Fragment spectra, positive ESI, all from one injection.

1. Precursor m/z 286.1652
large at m/z 125.0600 [C7H9O2+ loss of C7H15NO3]	223.1323 [C13H19O3+ loss of CH5NO2]	233.1175 [C14H17O3+ loss of 2 H2O + NH3]	233.1535	251.0905	251.1282 [C14H19O4+ loss of H2O + NH3]	268.1546 [C14H22NO4+ loss of H2O]	269.1020	269.1390 [C14H21O5+ loss of NH3].
small at m/z 81.0701 [C6H9+]	86.0966	95.0492 [C6H7O+ loss of C8H17NO4]	95.0858 [C7H11+ loss of C7H13NO5]	99.0443 [C5H7O2+ loss of C9H17NO3]	107.0856 [C8H11+ loss of C6H13NO5]	109.0650 [C7H9O+ loss of C7H15NO4]	116.1070	121.1012 [C9H13+ loss of C5H11NO5]	123.0804 [C8H11O+ loss of C6H13NO4]	135.0806 [C9H11O+ loss of C5H13NO4]	136.0395	139.0751 [C8H11O2+ loss of C6H13NO3]	145.1011 [C11H13+ loss of C3H11NO5]	153.0910 [C9H13O2+ loss of C5H11NO3]	163.1121 [C11H15O+ loss of C3H9NO4]	177.0912 [C11H13O2+ loss of C3H11NO3]	187.1124 [C13H15O+ loss of CH9NO4]	191.1072 [C12H15O2+ loss of C2H9NO3]	205.0866 [C12H13O3+ loss of C2H11NO2]	205.1233 [C13H17O2+ loss of CH7NO3]	208.1341 [C12H18NO2+ loss of C2H6O3]	209.1178 [C12H17O3+ loss of C2H7NO2]	215.1066 [C14H15O2+ loss of H9NO3]	223.0966 [C12H15O4+ loss of C2H9NO]	251.1639	269.1749.
ID: Composition C14H24NO5+; not identified further. Retention 3.8 min.

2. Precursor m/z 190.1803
large at m/z 130.1228 [C7H16NO+ loss of C3H8O]	142.1592 [C9H20N+ loss of CH4O2]	190.1802 [precursor].
small at m/z 88.0758 [C4H10NO+ loss of C6H14O]	100.1122 [C6H14N+ loss of C4H10O2]	105.0336	113.0598	116.1071	127.0756	134.1177 [C6H16NO2+ loss of C4H8]	137.0961	141.0547	155.0704	155.1066	172.1332	172.1695 [C10H22NO+ loss of H2O]	173.0814.
ID: Ion C10H24NO2+, likely [M+H]+ of C10H23NO2; structure open. Class: Organonitrogen compounds. Retention 3.8 min.
Possible structures for C10H23NO2 [M+H]+ (probability): N-butyl-N-(2-hydroxyethyl)butan-1-amine oxide, CCCC[N+]([O-])(CCO)CCCC (in silico): 0.08; 2-(dibutylamino)ethane-1,1-diol, CCCCN(CCCC)CC(O)O: 0.04; other: 0.88

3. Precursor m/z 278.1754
large at m/z 156.1385 [C9H18NO+ loss of C7H6O2]	174.1491 [C9H20NO2+ loss of C7H4O]	278.1743 [precursor].
small at m/z 81.0702	98.0966 [C6H12N+ loss of C10H12O3]	101.0601	103.0391 [C4H7O3+ loss of C12H17N]	105.0703	107.0856 [C8H11+ loss of C8H13NO3]	114.0916	116.1070 [C6H14NO+ loss of C10H10O2]	121.1016	123.1177	133.1014	138.1281	151.1121	160.1126	161.1324 [C12H17+ loss of C4H7NO3]	165.0913	169.1225 [C10H17O2+ loss of C6H7NO]	175.1356	179.1426	183.1019	188.1435 [C13H18N+ loss of C3H6O3]	192.1595	203.1664	216.1964	218.1383	218.1752	232.1698 [C15H22NO+ loss of CH2O2]	236.1497	246.1240	260.0918	260.1288	260.1641	261.1161.
ID: Ion C16H24NO3+, likely [M+H]+ of C16H23NO3; structure open. Retention 3.8 min.

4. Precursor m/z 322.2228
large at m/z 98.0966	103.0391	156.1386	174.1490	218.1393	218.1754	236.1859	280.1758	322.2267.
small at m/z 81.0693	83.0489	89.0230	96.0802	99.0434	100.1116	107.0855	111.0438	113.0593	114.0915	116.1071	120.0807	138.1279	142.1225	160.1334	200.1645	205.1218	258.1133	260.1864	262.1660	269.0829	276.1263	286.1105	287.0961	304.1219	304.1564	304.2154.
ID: No confident match or formula. Retention 3.9 min.

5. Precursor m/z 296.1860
large at m/z 236.1648 [C14H22NO2+ loss of C2H4O2]	296.1873 [precursor].
small at m/z 81.0701 [C6H9+]	87.0445 [C4H7O2+]	95.0856 [C7H11+]	97.0652 [C6H9O+ loss of C10H17NO3]	107.0856 [C8H11+ loss of C8H15NO4]	109.0652 [C7H9O+ loss of C9H17NO3]	111.0808 [C7H11O+ loss of C9H15NO3]	115.0758 [C6H11O2+ loss of C10H15NO2]	119.0859 [C9H11+ loss of C7H15NO4]	121.0649 [C8H9O+ loss of C8H17NO3]	121.1013 [C9H13+ loss of C7H13NO4]	123.0807 [C8H11O+ loss of C8H15NO3]	128.0710 [C6H10NO2+ loss of C10H16O2]	139.0756 [C8H11O2+ loss of C8H15NO2]	147.0812 [C10H11O+ loss of C6H15NO3]	159.1170 [C12H15+ loss of C4H11NO4]	173.0816 [C8H13O4+ loss of C8H13N]	180.1031 [C10H14NO2+ loss of C6H12O2]	201.0913 [C13H13O2+ loss of C3H13NO2]	215.1076 [C14H15O2+ loss of C2H11NO2]	219.1023 [C13H15O3+ loss of C3H11NO]	232.0994	232.1333 [C14H18NO2+ loss of C2H8O2]	233.1187	236.1285 [C13H18NO3+ loss of C3H8O]	243.1024	250.1077	250.1306	261.1124	264.0872	278.1065	278.1413	278.2129	279.1223.
ID: Composition C16H26NO4+; not identified further. Retention 3.9 min.

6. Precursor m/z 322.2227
large at m/z 98.0965 [C6H12N+]	103.0390 [C4H7O3+]	156.1385 [C9H18NO+ loss of C6H14O5]	174.1490 [C9H20NO2+ loss of C6H12O4]	218.1419	218.1752 [C11H24NO3+ loss of C4H8O3]	236.1858 [C11H26NO4+ loss of C4H6O2]	260.1858 [C13H26NO4+ loss of C2H6O2]	280.1756 [C12H26NO6+ loss of C3H6]	322.2236 [precursor].
small at m/z 79.0544	81.0701 [C6H9+]	86.0602	89.0235	96.0809	100.1122	112.1124	114.0914 [C6H12NO+]	116.1071 [C6H14NO+]	120.0811	138.1278 [C9H16N+ loss of C6H16O6]	158.1541	160.1333 [C8H18NO2+ loss of C7H14O4]	200.1645 [C11H22NO2+ loss of C4H10O4]	262.1653	280.1268	304.2138	305.1409.
ID: Composition C15H32NO6+; not identified further. Retention 4.0 min.

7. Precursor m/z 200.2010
large at m/z 100.1122 [C6H14N+ loss of C6H12O]	142.1592 [C9H20N+ loss of C3H6O]	200.2010 [precursor].
small at m/z 88.0759	95.0855	109.0649	119.0854	123.0806	125.0598	128.9508	135.9458	137.0960	140.0707	144.1386 [C8H18NO+ loss of C4H8]	146.9616	147.0805	153.9562	158.9616	165.0912	182.0897	182.1176	183.1019.
ID: Ion C12H26NO+, likely [M+H]+ of C12H25NO; structure open. Retention 4.0 min.
Possible structures for C12H25NO [M+H]+ (probability): 4-(dibutylamino)butan-2-one, CCCCN(CCCC)CCC(C)=O: 0.11; other: 0.89

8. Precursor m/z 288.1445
large at m/z 99.0442 [C5H7O2+ loss of C8H15NO4]	165.0913 [C10H13O2+ loss of C3H9NO4]	183.1019 [C10H15O3+ loss of C3H7NO3]	193.0861 [C11H13O3+ loss of C2H9NO3]	207.1022 [C12H15O3+ loss of CH7NO3]	235.0969 [C13H15O4+ loss of 2 H2O + NH3]	235.1326	253.1074 [C13H17O5+ loss of H2O + NH3]	271.1179 [C13H19O6+ loss of NH3].
small at m/z 95.0494 [C6H7O+ loss of C7H15NO5]	97.0649	107.0857	109.0647 [C7H9O+ loss of C6H13NO5]	113.0598 [C6H9O2+ loss of C7H13NO4]	119.0855	123.0804 [C8H11O+ loss of C5H11NO5]	125.0598 [C7H9O2+ loss of C6H13NO4]	127.0392 [C6H7O3+ loss of C7H15NO3]	130.1593	137.0598 [C8H9O2+ loss of C5H13NO4]	137.0964 [C9H13O+ loss of C4H9NO5]	139.0755	141.0547 [C7H9O3+ loss of C6H13NO3]	147.0809 [C10H11O+ loss of C3H11NO5]	151.0752	161.0961	175.0756 [C11H11O2+ loss of C2H11NO4]	175.1117	179.1071 [C11H15O2+ loss of C2H7NO4]	189.0920 [C12H13O2+ loss of CH9NO4]	209.1176 [C12H17O3+ loss of CH5NO3]	211.0960 [C11H15O4+ loss of C2H7NO2]	217.0866 [C13H13O3+ loss of H9NO3]	217.1230	225.1127 [C12H17O4+ loss of CH5NO2]	253.1421.
ID: Ion C13H22NO6+, likely [M+NH4]+ of C13H18O6; structure open. Retention 4.1 min.

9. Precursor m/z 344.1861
large at m/z 148.1122 [C10H14N+ loss of C10H12O4]	344.1861 [precursor].
small at m/z 86.0966	95.0492	99.0439	109.0650	113.0601	117.0369	123.0805	146.1180	151.0753	163.0758	171.1177	173.0959	173.1325	175.0754	189.0917	203.1064	217.1221	231.1017	243.1017	245.1174 [C15H17O3+ loss of C5H9NO]	249.1130	263.0926	263.1283 [C15H19O4+ loss of C5H7N]	273.1129	281.1039	281.1390	291.1232	291.1591	309.0976	309.1336	309.1703	326.1754	327.1074	327.1440.
ID: Tentative composition C20H26NO4+. Retention 4.2 min.

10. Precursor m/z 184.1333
large at m/z 98.0965 [C6H12N+ loss of C4H6O2]	114.0915 [C6H12NO+ loss of C4H6O]	126.0914 [C7H12NO+ loss of C3H6O]	184.1333 [precursor].
small at m/z 96.0809	113.1075	124.0759	138.0912.
ID: Composition C10H18NO2+; not identified further. Retention 4.2 min.

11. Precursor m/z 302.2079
large at m/z 86.0966 [C5H12N+]	132.1020 [C6H14NO2+ loss of C8H14N2O2]	143.1180 [C7H15N2O+ loss of C7H13NO3]	171.1130 [C8H15N2O2+ loss of C6H13NO2].
small at m/z 81.0701	83.0494	99.0440	109.0649	114.0914	123.0808	135.0806	179.1072	193.1226	203.1060	207.1018	221.1171	231.1385	239.1282	249.1121	249.1492	267.1233	267.1590	285.1339	302.2110 [precursor].
ID: Ion C14H28N3O4+, likely [M+H]+ of C14H27N3O4; structure open. Retention 4.2 min.
Possible structures for C14H27N3O4 [M+H]+ (probability): Gly-Ile-Ile, CCC(C)C(NC(=O)C(NC(=O)CN)C(C)CC)C(=O)O: 0.17; Gly-Leu-Ile, CCC(C)C(NC(=O)C(CC(C)C)NC(=O)CN)C(=O)O: 0.05; Gly-Ile-Leu, CCC(C)C(NC(=O)CN)C(=O)NC(CC(C)C)C(=O)O: 0.04; other: 0.74

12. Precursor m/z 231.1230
large at m/z 83.0857 [C6H11+ loss of C5H8O5]	93.0700 [C7H9+ loss of C4H10O5]	111.0806 [C7H11O+ loss of C4H8O4]	129.0912 [C7H13O2+ loss of C4H6O3]	139.0755 [C8H11O2+ loss of C3H8O3]	157.0862 [C8H13O3+ loss of C3H6O2]	175.0967 [C8H15O4+ loss of C3H4O]	196.1053	213.1123 [C11H17O4+ loss of H2O]	214.1155	231.1229 [precursor].
small at m/z 79.0545 [C6H7+ loss of C5H12O5]	87.0807	91.0544	95.0493	95.0856 [C7H11+ loss of C4H8O5]	97.0650 [C6H9O+ loss of C5H10O4]	99.0440 [C5H7O2+ loss of C6H12O3]	100.0476	107.0857	109.1014	115.0755	121.0648 [C8H9O+ loss of C3H10O4]	121.1016	123.1169	135.0805	143.0859	150.1000	153.0914	163.0753	171.1173	173.0967	178.0944	185.1333	195.1019	195.1387.
ID: Composition C11H19O5+; not identified further. Retention 4.3 min.
Possible structures for C11H18O5 [M+H]+ (probability): 8-(oxiran-2-ylmethoxy)-8-oxooctanoic acid, O=C(O)CCCCCCC(=O)OCC1CO1: 0.24; O=C1CCCCCCC(=O)OC(CO)CO1 (in silico): 0.03; other: 0.73

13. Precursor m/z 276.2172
large at m/z 98.0965 [C6H12N+ loss of C8H18O4]	143.1068 [C8H15O2+ loss of C6H15NO2]	156.1385 [C9H18NO+ loss of C5H12O3]	174.1490 [C9H20NO2+ loss of C5H10O2]	276.2188 [precursor].
small at m/z 81.0699	95.0492	95.0854	96.0805	97.0646	99.0438	101.0599	107.0855	111.0802	113.0597	114.0915	116.1070 [C6H14NO+ loss of C8H16O3]	135.0801	138.1275	139.0756	141.0546	153.0914	156.1750	157.0856	167.1064	181.0862	195.1018	213.1127	223.0968	223.1327	230.1198	231.1361	241.1069	241.1442	258.0764	259.1184.
ID: Tentative composition C14H30NO4+. Retention 4.3 min.

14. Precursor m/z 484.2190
large at m/z 120.0809 [C8H10N+]	174.1491 [C9H20NO2+]	177.1025 [C10H13N2O+]	205.0975 [C11H13N2O2+]	223.1090 [C11H15N2O3+]	262.1193 [C13H16N3O3+]	357.1331 [C20H21O6+ loss of C4H9N5]	381.1902 [C18H27N3O6+•]	385.1282 [C19H19N3O6+•]	403.1349	413.1229	421.1500 [C22H21N4O5+ loss of C2H9NO]	431.1287	449.1406	467.1485.
small at m/z 83.0494 [C5H7O+]	86.0967 [C5H12N+]	95.0860 [C7H11+]	253.1228 [C17H17O2+]	281.1182 [C18H17O3+]	297.1128 [C18H17O4+ loss of C6H13N5O2]	297.1481 [C19H21O3+ loss of C5H9N5O3]	311.1297	321.1496 [C21H21O3+ loss of C3H9N5O3]	325.1081 [C19H17O5+ loss of C5H13N5O]	325.1429 [C20H21O4+ loss of C4H9N5O2]	329.1384 [C19H21O5+ loss of C5H9N5O]	339.1237	339.1601	341.1391	367.1163	367.1562 [C23H19N4O+ loss of CH11NO5]	371.1504	375.1455 [C21H19N4O3+ loss of C3H11NO3]	385.1667 [C23H21N4O2+ loss of CH9NO4]	389.1229.
ID: Ion C24H30N5O6+, likely [M+H]+ of C24H29N5O6; structure open. Class: Polypeptides. Retention 4.4 min.

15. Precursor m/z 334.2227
large at m/z 79.0545 [C6H7+]	96.0809 [C6H10N+]	114.0915 [C6H12NO+]	126.0914 [C7H12NO+]	154.0864 [C8H12NO2+ loss of C8H20O4]	174.1855 [C10H24NO+ loss of C6H8O5]	266.1754 [C15H24NO3+ loss of CH8O3]	284.1860 [C15H26NO4+ loss of CH6O2]	302.1966 [C15H28NO5+ loss of CH4O].
small at m/z 83.0494	85.0287	85.0651	93.0700	95.0494	95.0857	97.0650 [C6H9O+]	98.0967	107.0857	109.0650	109.1014	115.0756	116.1072	125.0963	135.0807 [C9H11O+ loss of C7H21NO5]	153.0913 [C9H13O2+ loss of C7H19NO4]	156.1748	164.1074	167.1071	179.1076	207.1012	220.1696	230.1544 [C15H20NO+ loss of CH12O5]	248.1650 [C15H22NO2+ loss of CH10O4]	316.1204	316.1570	316.2166.
ID: Composition C16H32NO6+; not identified further. Retention 4.4 min.

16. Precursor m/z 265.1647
large at m/z 109.0649 [C7H9O+ loss of C5H16O5]	113.0598 [C6H9O2+ loss of C6H16O4]	117.0912 [C6H13O2+ loss of C6H12O4]	131.0704 [C6H11O3+ loss of C6H14O3]	145.1012 [C11H13+ loss of CH12O6]	151.0755 [C9H11O2+ loss of C3H14O4]	159.1174	161.0963 [C11H13O+ loss of CH12O5]	187.1117	189.0912	205.1216	229.1212	247.1309.
small at m/z 85.0285 [C4H5O2+ loss of C8H20O4]	91.0391 [C3H7O3+ loss of C9H18O3]	93.0701 [C7H9+ loss of C5H16O6]	95.0857 [C7H11+ loss of C5H14O6]	99.0443 [C5H7O2+ loss of C7H18O4]	105.0700 [C8H9+ loss of C4H16O6]	107.0853 [C8H11+ loss of C4H14O6]	119.0861 [C9H11+ loss of C3H14O6]	121.1013 [C9H13+ loss of C3H12O6]	123.0807 [C8H11O+ loss of C4H14O5]	131.0073	147.0806 [C10H11O+ loss of C2H14O5]	163.1120 [C11H15O+ loss of CH10O5]	165.0914 [C10H13O2+ loss of C2H12O4]	173.0966	177.0916 [C11H13O2+ loss of CH12O4]	189.1122 [C9H17O4+ loss of C3H8O2]	191.1068	201.1280	203.1072	219.1024	219.1357	248.1287.
ID: Ion C12H25O6+, likely [M+H]+ of C12H24O6; structure open. Retention 4.5 min.

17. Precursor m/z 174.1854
large at m/z 112.1122 [C7H14N+ loss of C3H10O]	130.1228 [C7H16NO+ loss of C3H8]	174.1854 [precursor].
small at m/z 84.0810 [C5H10N+ loss of C5H14O]	95.0855 [C7H11+ loss of C3H13NO]	97.0650	100.1121 [C6H14N+ loss of C4H10O]	113.0964	114.1279 [C7H16N+ loss of C3H8O]	118.1227 [C6H16NO+ loss of C4H8]	130.1596	139.0753	156.1385	156.1749 [C10H22N+ loss of H2O].
ID: Ion C10H24NO+, likely [M+H]+ of C10H23NO; structure open. Class: Organonitrogen compounds. Retention 4.6 min.
Possible structures for C10H23NO [M+H]+ (probability): 2-(dibutylamino)ethanol, CCCCN(CCO)CCCC: 0.44; other: 0.56

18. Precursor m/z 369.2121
large at m/z 81.0702 [C6H9+]	85.0651 [C5H9O+]	87.0445 [C4H7O2+]	89.0599 [C4H9O2+]	93.0703 [C7H9+]	95.0497 [C6H7O+]	99.0445 [C5H7O2+]	99.0806 [C6H11O+]	103.0391 [C4H7O3+]	107.0856 [C8H11+]	109.0652 [C7H9O+]	121.1016 [C9H13+]	123.0810 [C8H11O+]	133.0860 [C6H13O3+]	145.1027	159.0814 [C11H11O+]	161.0969 [C11H13O+]	171.1181	173.0977	175.1122 [C12H15O+ loss of C4H18O8]	177.1128 [C8H17O4+ loss of C8H16O5]	189.0921 [C12H13O2+ loss of C4H20O7]	203.1074	227.1074	229.1230	245.1184	287.1284	287.1626	288.1306	305.1402	306.1381	333.1347	334.1337	351.1465	352.1436	369.2169.
ID: Ion C16H33O9+, likely [M+H]+ of C16H32O9; structure open. Retention 4.7 min.

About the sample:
Source given for the study: environmental samples
Mass spectrometer: Q Exactive
Study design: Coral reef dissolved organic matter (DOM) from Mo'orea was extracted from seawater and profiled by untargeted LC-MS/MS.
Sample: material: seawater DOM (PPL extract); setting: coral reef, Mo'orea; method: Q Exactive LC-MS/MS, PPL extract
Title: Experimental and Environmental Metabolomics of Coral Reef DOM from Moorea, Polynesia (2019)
